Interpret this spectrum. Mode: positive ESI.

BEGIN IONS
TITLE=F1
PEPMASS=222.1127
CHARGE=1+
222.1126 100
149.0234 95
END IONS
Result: Composition C12H16NO3+; not identified further. Observed at 336 s.
Assigned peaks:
  m/z 149.0234 C8H5O3+
  m/z 222.1126 C12H16NO3+ precursor

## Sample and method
Source given for the study: environmental samples
MS platform: Q Exactive
Study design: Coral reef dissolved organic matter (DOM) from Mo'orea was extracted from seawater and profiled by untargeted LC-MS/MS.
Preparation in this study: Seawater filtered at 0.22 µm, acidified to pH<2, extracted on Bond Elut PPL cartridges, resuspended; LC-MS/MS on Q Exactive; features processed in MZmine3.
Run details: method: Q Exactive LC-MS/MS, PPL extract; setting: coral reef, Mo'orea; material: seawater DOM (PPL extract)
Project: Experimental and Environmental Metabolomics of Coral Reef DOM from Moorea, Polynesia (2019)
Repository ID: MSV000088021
